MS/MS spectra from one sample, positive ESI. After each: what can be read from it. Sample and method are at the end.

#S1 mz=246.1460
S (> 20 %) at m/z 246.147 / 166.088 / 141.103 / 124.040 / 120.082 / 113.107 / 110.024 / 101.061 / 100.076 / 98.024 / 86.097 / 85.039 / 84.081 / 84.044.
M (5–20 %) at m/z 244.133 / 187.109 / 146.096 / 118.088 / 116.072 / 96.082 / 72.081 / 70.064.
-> C10H20N3O4+; most likely C10H19N3O4 as [M+H]+. No structure assigned. Retention time: 30 s.
Peak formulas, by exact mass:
  72.081 C4H10N+
  84.044 C4H6NO+
  84.081 C5H10N+
  85.039 C3H5N2O+
  86.097 C5H12N+
  96.082 C6H10N+
  98.024 C4H4NO2+
  100.076 C5H10NO+
  101.061 C5H9O2+
  110.024 C5H4NO2+
  113.107 C6H13N2+
  116.072 C5H10NO2+
  118.088 C5H12NO2+
  120.082 C8H10N+
  124.040 C6H6NO2+
  141.103 C7H13N2O+
  166.088 C9H12NO2+ (CH8N2O2 lost)
  187.109 C8H15N2O3+ (C2H5NO lost)
  246.147 C10H20N3O4+ (precursor)
Structure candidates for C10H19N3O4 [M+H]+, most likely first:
  Asn-Leu, CC(C)CC(NC(=O)C(N)CC(N)=O)C(=O)O: 28%
  Asparaginyl-Isoleucine, CCC(C)C(NC(=O)C(N)CC(N)=O)C(=O)O: 5%
  something else: 67%

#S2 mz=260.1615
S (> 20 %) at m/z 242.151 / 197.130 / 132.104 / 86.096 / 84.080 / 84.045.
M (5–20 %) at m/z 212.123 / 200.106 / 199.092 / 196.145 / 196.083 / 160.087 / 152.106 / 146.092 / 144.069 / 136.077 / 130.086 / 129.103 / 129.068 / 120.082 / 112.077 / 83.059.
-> C11H22N3O4+; most likely C11H21N3O4 as [M+H]+. No structure assigned. Retention time: 31 s.
Peak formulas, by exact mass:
  84.045 C4H6NO+
  84.080 C5H10N+
  86.096 C5H12N+
  112.077 C6H10NO+
  120.082 C8H10N+
  129.068 C5H9N2O2+
  129.103 C6H13N2O+
  130.086 C6H12NO2+
  132.104 C6H14NO2+
  136.077 C8H10NO+
  146.092 C5H12N3O2+
  152.106 C9H14NO+
  160.087 C9H10N3+
  196.145 C10H18N3O+ (CH2O2 + H2O lost)
  197.130 C10H17N2O2+ (CH5NO2 lost)
  242.151 C11H20N3O3+ (H2O lost)
Structure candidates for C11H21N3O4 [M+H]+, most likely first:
  Gln-Leu, CC(C)CC(NC(=O)C(N)CCC(N)=O)C(=O)O: 54%
  Gln-Ile, CCC(C)C(NC(=O)C(N)CCC(N)=O)C(=O)O: 5%
  something else: 41%

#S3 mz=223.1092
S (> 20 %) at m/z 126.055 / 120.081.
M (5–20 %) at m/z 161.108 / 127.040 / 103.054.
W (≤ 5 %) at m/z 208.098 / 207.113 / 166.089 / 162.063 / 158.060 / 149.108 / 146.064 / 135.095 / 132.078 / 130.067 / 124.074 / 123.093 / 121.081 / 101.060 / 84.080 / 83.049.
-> C11H15N2O3+; most likely C11H14N2O3 as [M+H]+. No structure assigned. Retention time: 47 s.
Peak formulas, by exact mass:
  103.054 C8H7+
  120.081 C8H10N+
  126.055 C6H8NO2+ (C5H7NO lost)
  127.040 C6H7O3+ (C5H8N2 lost)
  161.108 C10H13N2+ (CH2O3 lost)
Structure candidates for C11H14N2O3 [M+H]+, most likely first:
  Glycyl-phenylalanine, NCC(=O)NC(Cc1ccccc1)C(=O)O: 42%
  something else: 58%

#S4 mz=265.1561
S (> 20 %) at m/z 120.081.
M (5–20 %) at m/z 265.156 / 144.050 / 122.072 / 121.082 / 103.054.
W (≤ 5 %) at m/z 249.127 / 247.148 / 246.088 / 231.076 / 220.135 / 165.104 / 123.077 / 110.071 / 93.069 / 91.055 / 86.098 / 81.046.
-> Level 3: related to the [M+H]+ ion of Phenylalanylisoleucine, CCC(C)C(NC(=O)C(N)Cc1ccccc1)C(=O)O, with -CH2 (-14.0157 Da). That gives C14H20N2O3 ([M+H]+). Treat the relationship as a lead only. Retention time: 82 s.
Peak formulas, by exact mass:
  86.098 C5H12N+
  93.069 C7H9+
  103.054 C8H7+
  120.081 C8H10N+
  265.156 C14H21N2O3+ (precursor)

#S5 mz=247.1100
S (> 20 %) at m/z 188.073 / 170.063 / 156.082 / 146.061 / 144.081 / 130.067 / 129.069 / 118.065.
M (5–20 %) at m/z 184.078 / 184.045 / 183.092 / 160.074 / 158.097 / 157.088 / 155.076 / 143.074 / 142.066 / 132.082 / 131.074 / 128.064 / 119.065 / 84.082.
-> C13H15N2O3+; most likely C13H14N2O3 as [M+H]+. No structure assigned. Retention time: 86 s.
Peak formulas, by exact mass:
  84.082 C5H10N+
  118.065 C8H8N+
  129.069 C10H9+
  130.067 C9H8N+
  132.082 C9H10N+
  142.066 C10H8N+
  144.081 C10H10N+
  146.061 C9H8NO+
  156.082 C11H10N+ (C2H5NO3 lost)
  158.097 C11H12N+ (C2H3NO3 lost)
  170.063 C11H8NO+ (C2H7NO2 lost)
  183.092 C12H11N2+ (CH2O2 + H2O lost)
  184.078 C12H10NO+ (CH5NO2 lost)
  188.073 C11H10NO2+ (C2H5NO lost)
Structure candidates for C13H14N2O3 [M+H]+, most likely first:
  O=C(O)C1Cc2c([nH]c3ccccc23)C(CO)N1: 38%
  3-(2-acetyl-1H-indol-3-yl)-2-aminopropanoic acid, CC(=O)c1[nH]c2ccccc2c1CC(N)C(=O)O: 4%
  3-(3-acetylindol-3-yl)-2-aminopropanoic acid, CC(=O)C1(CC(N)C(=O)O)C=Nc2ccccc21: 3%
  something else: 55%

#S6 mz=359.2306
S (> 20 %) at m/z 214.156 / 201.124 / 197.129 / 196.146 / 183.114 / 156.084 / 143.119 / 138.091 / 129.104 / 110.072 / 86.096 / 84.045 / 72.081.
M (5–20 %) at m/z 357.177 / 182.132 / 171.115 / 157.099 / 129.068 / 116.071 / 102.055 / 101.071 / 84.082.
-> The ion is C16H31N4O5+. Another ion of the same compound would help confirm this. Retention time: 133 s.
Peak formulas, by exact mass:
  72.081 C4H10N+
  84.045 C4H6NO+
  84.082 C5H10N+
  86.096 C5H12N+
  101.071 C4H9N2O+
  102.055 C4H8NO2+
  110.072 C5H8N3+
  116.071 C5H10NO2+
  129.068 C5H9N2O2+
  129.104 C6H13N2O+
  143.119 C7H15N2O+
  157.099 C7H13N2O2+
  171.115 C8H15N2O2+
  183.114 C9H15N2O2+
  196.146 C10H18N3O+
  197.129 C10H17N2O2+
  201.124 C9H17N2O3+
  214.156 C10H20N3O2+

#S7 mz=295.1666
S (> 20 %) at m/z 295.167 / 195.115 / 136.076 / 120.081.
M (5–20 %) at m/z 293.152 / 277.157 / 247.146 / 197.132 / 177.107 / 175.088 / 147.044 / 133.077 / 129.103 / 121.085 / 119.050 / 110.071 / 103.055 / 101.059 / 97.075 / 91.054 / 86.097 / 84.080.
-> C15H23N2O4+; most likely C15H22N2O4 as [M+H]+. No structure assigned. Retention time: 140 s.
Peak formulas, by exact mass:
  84.080 C5H10N+
  86.097 C5H12N+
  91.054 C7H7+
  97.075 C5H9N2+
  101.059 C5H9O2+
  103.055 C8H7+
  119.050 C8H7O+
  120.081 C8H10N+
  129.103 C6H13N2O+
  133.077 C8H9N2+
  136.076 C8H10NO+
  147.044 C9H7O2+
  175.088 C10H11N2O+
  195.115 C10H15N2O2+
  247.146 C14H19N2O2+ (CH4O2 lost)
  277.157 C15H21N2O3+ (H2O lost)
  295.167 C15H23N2O4+ (precursor)
Structure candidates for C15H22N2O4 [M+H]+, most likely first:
  2-(6-aminohexanoylamino)-3-(4-hydroxyphenyl)propanoic acid, NCCCCCC(=O)NC(Cc1ccc(O)cc1)C(=O)O: 6%
  H-Tyr-Ile-OH, CCC(C)C(NC(=O)C(N)Cc1ccc(O)cc1)C(=O)O: 5%
  H-Leu-Tyr-OH, CC(C)CC(N)C(=O)NC(Cc1ccc(O)cc1)C(=O)O: 4%
  Ile-Tyr, CCC(C)C(N)C(=O)NC(Cc1ccc(O)cc1)C(=O)O: 3%
  something else: 82%

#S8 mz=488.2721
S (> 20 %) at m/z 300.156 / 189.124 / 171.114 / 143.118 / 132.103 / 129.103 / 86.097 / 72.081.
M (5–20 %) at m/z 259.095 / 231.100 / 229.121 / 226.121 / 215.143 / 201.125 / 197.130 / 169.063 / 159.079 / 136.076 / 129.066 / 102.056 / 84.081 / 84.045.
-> C21H38N5O8+; most likely C21H37N5O8 as [M+H]+. No structure assigned. Retention time: 154 s.
Peak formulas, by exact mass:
  72.081 C4H10N+
  84.045 C4H6NO+
  84.081 C5H10N+
  86.097 C5H12N+
  102.056 C4H8NO2+
  129.066 C5H9N2O2+
  129.103 C6H13N2O+
  132.103 C6H14NO2+
  136.076 C8H10NO+
  143.118 C7H15N2O+
  169.063 C7H9N2O3+
  171.114 C8H15N2O2+
  189.124 C8H17N2O3+
  197.130 C10H17N2O2+
  201.125 C9H17N2O3+
  226.121 C10H16N3O3+
  229.121 C10H17N2O4+
  231.100 C9H15N2O5+
  259.095 C10H15N2O6+
  300.156 C13H22N3O5+

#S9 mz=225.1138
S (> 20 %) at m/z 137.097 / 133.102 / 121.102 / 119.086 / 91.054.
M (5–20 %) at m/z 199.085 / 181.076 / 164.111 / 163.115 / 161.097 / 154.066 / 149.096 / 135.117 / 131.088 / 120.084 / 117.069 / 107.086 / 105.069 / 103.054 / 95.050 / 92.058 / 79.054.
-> The ion is C12H17O4+. Retention time: 170 s.
Peak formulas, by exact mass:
  79.054 C6H7+
  91.054 C7H7+
  95.050 C6H7O+
  103.054 C8H7+
  105.069 C8H9+
  107.086 C8H11+
  117.069 C9H9+
  119.086 C9H11+
  121.102 C9H13+
  133.102 C10H13+ (C2H4O4 lost)
  135.117 C10H15+ (C2H2O4 lost)
  137.097 C9H13O+ (C3H4O3 lost)
  149.096 C10H13O+ (C2H4O3 lost)
  161.097 C11H13O+ (CH2O2 + H2O lost)

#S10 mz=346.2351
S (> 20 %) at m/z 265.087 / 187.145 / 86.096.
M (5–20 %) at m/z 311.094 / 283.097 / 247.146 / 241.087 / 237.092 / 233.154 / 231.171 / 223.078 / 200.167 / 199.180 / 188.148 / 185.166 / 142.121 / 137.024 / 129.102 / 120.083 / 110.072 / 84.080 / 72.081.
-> C16H32N3O5+; most likely C16H31N3O5 as [M+H]+. No structure assigned. Retention time: 172 s.
Peak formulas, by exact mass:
  72.081 C4H10N+
  84.080 C5H10N+
  86.096 C5H12N+
  110.072 C5H8N3+
  120.083 C8H10N+
  129.102 C6H13N2O+
  137.024 C7H5O3+
  185.166 C10H21N2O+
  187.145 C9H19N2O2+
  199.180 C11H23N2O+
  200.167 C11H22NO2+
  231.171 C11H23N2O3+
  233.154 C15H21O2+
  247.146 C14H19N2O2+ (C2H13NO3 lost)

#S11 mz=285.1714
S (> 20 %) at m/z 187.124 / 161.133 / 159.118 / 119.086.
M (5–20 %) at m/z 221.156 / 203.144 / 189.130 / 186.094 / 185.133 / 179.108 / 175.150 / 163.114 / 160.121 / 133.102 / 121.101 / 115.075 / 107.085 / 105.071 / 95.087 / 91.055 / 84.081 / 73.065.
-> The ion is C15H25O5+. Retention time: 180 s.
Peak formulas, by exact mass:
  73.065 C4H9O+
  91.055 C7H7+
  95.087 C7H11+
  105.071 C8H9+
  107.085 C8H11+
  115.075 C6H11O2+
  119.086 C9H11+
  121.101 C9H13+
  133.102 C10H13+
  159.118 C12H15+
  161.133 C12H17+
  163.114 C11H15O+
  175.150 C13H19+
  179.108 C11H15O2+
  185.133 C14H17+
  203.144 C14H19O+ (CH6O4 lost)
  221.156 C14H21O2+ (CH2O2 + H2O lost)

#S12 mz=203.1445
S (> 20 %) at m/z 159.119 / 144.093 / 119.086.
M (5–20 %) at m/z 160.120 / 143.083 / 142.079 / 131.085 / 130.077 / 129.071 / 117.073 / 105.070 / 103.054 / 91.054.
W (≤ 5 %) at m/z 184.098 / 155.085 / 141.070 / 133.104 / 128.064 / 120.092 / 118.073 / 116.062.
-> The ion is C14H19O+. May be an in-source fragment of S11. Retention time: 181 s.
Peak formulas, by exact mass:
  91.054 C7H7+
  103.054 C8H7+
  105.070 C8H9+ (C6H10O lost)
  119.086 C9H11+ (C5H8O lost)
  129.071 C10H9+ (C4H10O lost)
  131.085 C10H11+ (C4H8O lost)
  159.119 C12H15+ (C2H4O lost)

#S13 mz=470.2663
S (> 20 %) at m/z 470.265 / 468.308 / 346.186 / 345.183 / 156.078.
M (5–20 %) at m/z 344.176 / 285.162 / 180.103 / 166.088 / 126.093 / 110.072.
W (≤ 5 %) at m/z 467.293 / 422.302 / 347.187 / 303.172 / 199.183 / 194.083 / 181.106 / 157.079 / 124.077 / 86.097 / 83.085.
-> No annotation. Retention time: 212 s.

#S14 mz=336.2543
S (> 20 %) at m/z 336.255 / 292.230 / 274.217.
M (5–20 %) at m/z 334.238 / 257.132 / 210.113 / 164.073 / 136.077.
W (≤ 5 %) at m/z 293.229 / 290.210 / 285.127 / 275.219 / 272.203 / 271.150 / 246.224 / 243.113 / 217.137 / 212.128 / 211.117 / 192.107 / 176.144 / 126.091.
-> The ion is C20H34NO3+. Retention time: 219 s.
Peak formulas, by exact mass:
  126.091 C7H12NO+
  136.077 C8H10NO+
  164.073 C9H10NO2+
  176.144 C12H18N+
  210.113 C11H16NO3+
  212.128 C11H18NO3+
  246.224 C17H28N+ (C3H6O3 lost)
  272.203 C18H26NO+ (C2H8O2 lost)
  274.217 C18H28NO+ (C2H6O2 lost)
  290.210 C18H28NO2+ (C2H6O lost)
  292.230 C18H30NO2+ (C2H4O lost)
  336.255 C20H34NO3+ (precursor)

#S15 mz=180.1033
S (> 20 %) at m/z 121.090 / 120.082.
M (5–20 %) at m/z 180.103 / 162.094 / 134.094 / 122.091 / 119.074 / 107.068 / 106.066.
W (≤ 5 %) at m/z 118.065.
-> The ion is C10H14NO2+. Class: Pyridines and derivatives. Retention time: 224 s.
Peak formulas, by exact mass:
  106.066 C7H8N+ (C3H6O2 lost)
  118.065 C8H8N+ (C2H6O2 lost)
  120.082 C8H10N+ (C2H4O2 lost)
  180.103 C10H14NO2+ (precursor)

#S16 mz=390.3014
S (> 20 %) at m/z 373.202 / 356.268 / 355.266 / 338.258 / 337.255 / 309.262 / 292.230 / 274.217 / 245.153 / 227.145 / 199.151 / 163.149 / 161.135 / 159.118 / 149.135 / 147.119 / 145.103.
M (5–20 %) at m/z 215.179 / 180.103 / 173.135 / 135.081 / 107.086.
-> Ion formula probably C24H40NO3+. Possibly formed in the source. Retention time: 236 s.
Peak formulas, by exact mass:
  107.086 C8H11+
  135.081 C9H11O+
  145.103 C11H13+
  147.119 C11H15+
  149.135 C11H17+
  159.118 C12H15+
  161.135 C12H17+
  163.149 C12H19+
  173.135 C13H17+
  180.103 C10H14NO2+
  199.151 C15H19+
  215.179 C16H23+
  245.153 C16H21O2+
  274.217 C18H28NO+
  292.230 C18H30NO2+ (C6H10O lost)
  309.262 C23H33+ (CH7NO3 lost)
  337.255 C24H33O+ (2 H2O + NH3 lost)
  355.266 C24H35O2+ (H2O + NH3 lost)

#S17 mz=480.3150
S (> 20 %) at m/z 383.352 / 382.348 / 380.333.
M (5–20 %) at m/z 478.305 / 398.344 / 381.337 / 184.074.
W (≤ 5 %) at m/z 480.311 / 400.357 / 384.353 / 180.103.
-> Not annotated. Retention time: 237 s.

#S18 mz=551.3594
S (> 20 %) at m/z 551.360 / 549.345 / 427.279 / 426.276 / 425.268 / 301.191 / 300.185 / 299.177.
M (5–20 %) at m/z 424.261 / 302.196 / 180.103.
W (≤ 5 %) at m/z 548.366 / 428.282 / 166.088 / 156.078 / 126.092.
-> Not annotated. Retention time: 242 s.

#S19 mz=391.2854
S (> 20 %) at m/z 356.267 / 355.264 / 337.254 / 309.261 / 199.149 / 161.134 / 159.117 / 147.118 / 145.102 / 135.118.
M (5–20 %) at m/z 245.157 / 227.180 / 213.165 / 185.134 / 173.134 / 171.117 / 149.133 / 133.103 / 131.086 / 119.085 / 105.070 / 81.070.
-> C24H39O4+; most likely C24H38O4 as [M+H]+. No structure assigned. Retention time: 245 s.
Peak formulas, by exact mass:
  81.070 C6H9+
  105.070 C8H9+
  119.085 C9H11+
  131.086 C10H11+
  133.103 C10H13+
  135.118 C10H15+
  145.102 C11H13+
  147.118 C11H15+
  149.133 C11H17+
  159.117 C12H15+
  161.134 C12H17+
  171.117 C13H15+
  173.134 C13H17+
  185.134 C14H17+
  199.149 C15H19+
  213.165 C16H21+
  227.180 C17H23+
  245.157 C16H21O2+
  309.261 C23H33+ (CH6O4 lost)
  337.254 C24H33O+ (3 H2O lost)
  355.264 C24H35O2+ (2 H2O lost)
Structure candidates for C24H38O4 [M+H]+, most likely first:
  3beta,6beta-Dihydroxychol-4-en-24-oic Acid, CC(CCC(=O)O)C1CCC2C3CC(O)C4=CC(O)CCC4(C)C3CCC12C: 6%
  3beta,7beta-Dihydroxychol-5-en-24-oic Acid, CC(CCC(=O)O)C1CCC2C3C(O)C=C4CC(O)CCC4(C)C3CCC12C: 6%
  something else: 88%

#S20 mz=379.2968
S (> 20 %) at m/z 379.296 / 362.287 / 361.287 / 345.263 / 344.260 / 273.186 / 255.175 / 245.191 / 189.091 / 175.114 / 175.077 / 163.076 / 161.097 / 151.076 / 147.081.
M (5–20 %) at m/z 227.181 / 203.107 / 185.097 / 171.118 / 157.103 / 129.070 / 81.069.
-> C22H39N2O3+; most likely C22H38N2O3 as [M+H]+. No structure assigned. Retention time: 252 s.
Peak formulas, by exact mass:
  81.069 C6H9+
  129.070 C10H9+
  147.081 C10H11O+
  151.076 C9H11O2+
  157.103 C12H13+
  161.097 C11H13O+
  163.076 C10H11O2+
  171.118 C13H15+
  175.077 C11H11O2+
  175.114 C12H15O+
  185.097 C13H13O+
  189.091 C12H13O2+
  203.107 C13H15O2+
  245.191 C17H25O+
  344.260 C22H34NO2+ (H2O + NH3 lost)
  361.287 C22H37N2O2+ (H2O lost)
  379.296 C22H39N2O3+ (precursor)

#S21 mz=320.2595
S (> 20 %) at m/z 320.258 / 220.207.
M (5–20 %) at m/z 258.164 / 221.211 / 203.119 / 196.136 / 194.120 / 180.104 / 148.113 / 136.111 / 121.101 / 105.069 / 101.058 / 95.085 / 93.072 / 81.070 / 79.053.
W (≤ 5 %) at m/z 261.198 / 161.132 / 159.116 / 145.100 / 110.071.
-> The ion is C20H34NO2+. Retention time: 258 s.
Peak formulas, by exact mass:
  81.070 C6H9+
  93.072 C7H9+
  95.085 C7H11+
  121.101 C9H13+
  148.113 C10H14N+
  161.132 C12H17+
  180.104 C10H14NO2+
  194.120 C11H16NO2+
  196.136 C11H18NO2+
  220.207 C15H26N+
  320.258 C20H34NO2+ (precursor)

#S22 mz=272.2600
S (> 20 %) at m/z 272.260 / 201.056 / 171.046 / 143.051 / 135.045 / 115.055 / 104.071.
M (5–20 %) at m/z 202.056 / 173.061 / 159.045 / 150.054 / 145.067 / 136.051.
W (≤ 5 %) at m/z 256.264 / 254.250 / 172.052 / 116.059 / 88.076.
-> Not annotated. Retention time: 278 s.

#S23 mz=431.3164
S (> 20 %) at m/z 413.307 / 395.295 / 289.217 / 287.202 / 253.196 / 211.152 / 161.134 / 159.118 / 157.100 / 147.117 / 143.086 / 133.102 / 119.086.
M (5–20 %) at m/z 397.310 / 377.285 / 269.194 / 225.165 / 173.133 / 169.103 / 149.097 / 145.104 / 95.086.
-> The ion is C27H43O4+. Retention time: 294 s.
Peak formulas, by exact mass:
  95.086 C7H11+
  119.086 C9H11+
  133.102 C10H13+
  143.086 C11H11+
  145.104 C11H13+
  147.117 C11H15+
  149.097 C10H13O+
  159.118 C12H15+
  161.134 C12H17+
  169.103 C13H13+
  173.133 C13H17+
  225.165 C17H21+
  253.196 C19H25+
  287.202 C19H27O2+
  289.217 C19H29O2+
  377.285 C27H37O+ (3 H2O lost)
  395.295 C27H39O2+ (2 H2O lost)
  413.307 C27H41O3+ (H2O lost)

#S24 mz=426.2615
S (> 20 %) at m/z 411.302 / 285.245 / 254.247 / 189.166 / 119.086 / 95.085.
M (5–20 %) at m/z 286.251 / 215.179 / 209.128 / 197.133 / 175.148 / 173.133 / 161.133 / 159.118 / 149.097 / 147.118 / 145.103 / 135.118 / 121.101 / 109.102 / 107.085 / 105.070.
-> lysophosphatidylethanolamine; LPE 14:0; C19H40NO7P; [M+H]+. Retention time: 299 s.
Peak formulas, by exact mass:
  95.085 C7H11+
  105.070 C8H9+
  107.085 C8H11+
  109.102 C8H13+
  119.086 C9H11+
  121.101 C9H13+
  135.118 C10H15+
  145.103 C11H13+
  147.118 C11H15+
  149.097 C10H13O+
  159.118 C12H15+
  161.133 C12H17+
  173.133 C13H17+
  175.148 C13H19+
  189.166 C14H21+
  197.133 C15H17+
  215.179 C16H23+
  254.247 C16H32NO+
  285.245 C17H33O3+

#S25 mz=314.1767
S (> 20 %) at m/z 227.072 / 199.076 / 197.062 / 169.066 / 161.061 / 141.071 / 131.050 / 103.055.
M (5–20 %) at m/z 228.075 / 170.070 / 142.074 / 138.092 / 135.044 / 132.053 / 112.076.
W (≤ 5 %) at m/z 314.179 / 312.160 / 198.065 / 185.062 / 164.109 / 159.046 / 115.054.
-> The ion is C19H24NO3+. Class: Benzodioxoles. Retention time: 305 s.
Peak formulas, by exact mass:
  103.055 C8H7+
  112.076 C6H10NO+
  131.050 C9H7O+
  135.044 C8H7O2+
  138.092 C8H12NO+
  141.071 C11H9+
  161.061 C10H9O2+
  169.066 C12H9O+
  197.062 C13H9O2+
  199.076 C13H11O2+
  227.072 C14H11O3+ (C5H13N lost)
  314.179 C19H24NO3+ (precursor)

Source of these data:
Source: Homo sapiens
Acquired on: maXis
Material: homogenized human fecal material
Method: positive polarity, maXis Q-TOF
Data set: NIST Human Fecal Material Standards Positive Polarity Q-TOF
